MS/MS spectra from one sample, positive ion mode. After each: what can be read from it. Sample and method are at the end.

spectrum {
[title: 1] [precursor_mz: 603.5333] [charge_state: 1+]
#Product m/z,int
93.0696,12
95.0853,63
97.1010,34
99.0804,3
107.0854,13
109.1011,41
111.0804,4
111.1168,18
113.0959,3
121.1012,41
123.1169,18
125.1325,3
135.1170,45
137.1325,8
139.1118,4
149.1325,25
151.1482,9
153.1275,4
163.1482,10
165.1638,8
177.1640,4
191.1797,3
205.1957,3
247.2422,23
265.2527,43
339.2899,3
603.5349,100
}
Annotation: Fragments: 265.2527 C18H33O+, 135.1170 C10H15+, 109.1011 C8H13+, 95.0853 C7H11+. Ion formula C39H71O4+; adduct and structure open. Class: Glycerolipids. Eluted at 4268 s.

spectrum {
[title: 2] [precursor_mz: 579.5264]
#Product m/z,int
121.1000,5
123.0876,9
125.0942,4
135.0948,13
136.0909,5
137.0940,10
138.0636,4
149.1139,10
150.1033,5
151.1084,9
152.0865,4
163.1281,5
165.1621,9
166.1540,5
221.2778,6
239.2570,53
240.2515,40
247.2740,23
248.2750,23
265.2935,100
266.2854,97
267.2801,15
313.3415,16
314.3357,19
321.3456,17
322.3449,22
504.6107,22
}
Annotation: Not annotated. Eluted at 4271 s.

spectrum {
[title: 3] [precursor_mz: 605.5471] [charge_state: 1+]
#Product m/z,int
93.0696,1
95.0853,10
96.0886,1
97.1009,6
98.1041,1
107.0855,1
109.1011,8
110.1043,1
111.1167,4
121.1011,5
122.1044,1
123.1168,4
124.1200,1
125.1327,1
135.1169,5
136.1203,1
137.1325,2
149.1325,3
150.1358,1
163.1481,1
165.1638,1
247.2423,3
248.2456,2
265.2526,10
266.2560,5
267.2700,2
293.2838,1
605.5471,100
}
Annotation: Fragments: 265.2526 C18H33O+, 109.1011 C8H13+, 95.0853 C7H11+. Ion formula C39H73O4+; adduct and structure open. Class: Glycerolipids. Eluted at 4272 s.

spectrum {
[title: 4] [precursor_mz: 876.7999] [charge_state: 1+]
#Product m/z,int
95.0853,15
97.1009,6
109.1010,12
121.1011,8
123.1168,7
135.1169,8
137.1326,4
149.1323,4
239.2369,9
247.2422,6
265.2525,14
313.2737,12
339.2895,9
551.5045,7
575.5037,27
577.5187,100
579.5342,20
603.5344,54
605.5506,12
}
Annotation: Fragments: 603.5344 C39H71O4+, 579.5342 C37H71O4+, 577.5187 C37H69O4+, 575.5037 C37H67O4+. Lipid: TG 52:2 (C55H102O6, [M+NH4]+). Eluted at 4289 s.

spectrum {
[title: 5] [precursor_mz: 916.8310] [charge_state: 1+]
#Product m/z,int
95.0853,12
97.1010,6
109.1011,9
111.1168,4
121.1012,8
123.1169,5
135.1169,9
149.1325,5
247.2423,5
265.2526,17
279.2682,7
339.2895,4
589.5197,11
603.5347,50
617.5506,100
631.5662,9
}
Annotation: Main product ions: 617.5506 C40H73O4+, 603.5347 C39H71O4+. Level 3: TG 55:3 | C58H106O6 | [M+NH4]+. Eluted at 4293 s.

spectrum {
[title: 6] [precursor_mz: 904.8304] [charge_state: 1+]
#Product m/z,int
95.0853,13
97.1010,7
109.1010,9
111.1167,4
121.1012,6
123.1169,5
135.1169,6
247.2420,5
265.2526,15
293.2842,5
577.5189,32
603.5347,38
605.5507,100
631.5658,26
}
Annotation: Fragments: 631.5658 C41H75O4+, 605.5507 C39H73O4+, 603.5347 C39H71O4+, 577.5189 C37H69O4+, 265.2526 C18H33O+, 95.0853 C7H11+. triacylglycerol; TG 54:2; C57H106O6; [M+NH4]+. Eluted at 4309 s.

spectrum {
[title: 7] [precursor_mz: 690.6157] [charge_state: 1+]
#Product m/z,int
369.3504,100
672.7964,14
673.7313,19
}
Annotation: [M+NH4]+ of CE 20:4, C47H76O2 (rule-based lipid annotation). Eluted at 4323 s.

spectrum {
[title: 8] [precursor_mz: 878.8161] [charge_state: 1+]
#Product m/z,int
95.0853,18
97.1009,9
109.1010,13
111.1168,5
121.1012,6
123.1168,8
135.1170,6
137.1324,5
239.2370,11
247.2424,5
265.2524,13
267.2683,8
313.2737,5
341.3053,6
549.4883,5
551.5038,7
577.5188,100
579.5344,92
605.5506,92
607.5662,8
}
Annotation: Fragment formulas: 605.5506 C39H73O4+, 577.5188 C37H69O4+. triacylglycerol; TG 52:1; C55H104O6; [M+NH4]+. Sum composition; the individual chains are not resolved. Eluted at 4324 s.

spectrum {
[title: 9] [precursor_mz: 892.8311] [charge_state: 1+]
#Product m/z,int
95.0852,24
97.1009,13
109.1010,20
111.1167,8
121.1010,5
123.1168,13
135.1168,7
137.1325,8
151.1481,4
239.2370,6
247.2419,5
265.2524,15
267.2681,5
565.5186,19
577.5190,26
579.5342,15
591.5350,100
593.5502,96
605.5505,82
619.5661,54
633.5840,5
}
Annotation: Main product ions: 619.5661 C40H75O4+, 605.5505 C39H73O4+, 593.5502 C38H73O4+, 591.5350 C38H71O4+, 577.5190 C37H69O4+, 95.0852 C7H11+. triacylglycerol; TG 53:1; C56H106O6; [M+NH4]+. Eluted at 4324 s.

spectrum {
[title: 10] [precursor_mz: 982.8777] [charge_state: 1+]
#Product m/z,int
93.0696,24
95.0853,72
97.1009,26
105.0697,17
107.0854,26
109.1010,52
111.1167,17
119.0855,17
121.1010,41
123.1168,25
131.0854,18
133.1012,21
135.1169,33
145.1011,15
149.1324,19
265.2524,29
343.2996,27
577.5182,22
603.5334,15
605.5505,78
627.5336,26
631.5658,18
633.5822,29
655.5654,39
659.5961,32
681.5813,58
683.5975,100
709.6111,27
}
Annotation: [M+NH4]+ of TG 60:5, C63H112O6 (rule-based lipid annotation). Eluted at 4330 s.

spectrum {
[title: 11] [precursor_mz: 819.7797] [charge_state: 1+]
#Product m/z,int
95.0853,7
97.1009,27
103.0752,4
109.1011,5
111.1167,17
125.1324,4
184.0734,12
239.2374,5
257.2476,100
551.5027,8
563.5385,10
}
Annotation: Main product ions: 257.2476 C16H33O2+, 111.1167 C8H15+, 97.1009 C7H13+. Likely formula C53H102O5 ([M+H]+, ion C53H103O5+). Class: Glycerolipids. Eluted at 4337 s.

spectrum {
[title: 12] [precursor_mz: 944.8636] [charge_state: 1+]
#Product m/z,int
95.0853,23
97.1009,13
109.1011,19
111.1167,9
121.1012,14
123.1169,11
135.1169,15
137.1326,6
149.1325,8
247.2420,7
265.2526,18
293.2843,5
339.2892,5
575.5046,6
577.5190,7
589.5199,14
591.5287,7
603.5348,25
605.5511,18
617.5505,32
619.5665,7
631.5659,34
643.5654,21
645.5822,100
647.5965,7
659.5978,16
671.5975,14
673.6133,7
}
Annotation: Fragments: 645.5822 C42H77O4+, 631.5659 C41H75O4+, 617.5505 C40H73O4+, 603.5348 C39H71O4+. Level 3: TG 57:3 | C60H110O6 | [M+NH4]+. Eluted at 4337 s.

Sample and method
Sample origin: Homo sapiens
Acquired on: LTQ Orbitrap Velos
Sample: material: Calu-3 2B4 cells; treatment: MERS-CoV delta16 mutant infection; time: 0 hours; method: lipidomics, positive mode
Dataset: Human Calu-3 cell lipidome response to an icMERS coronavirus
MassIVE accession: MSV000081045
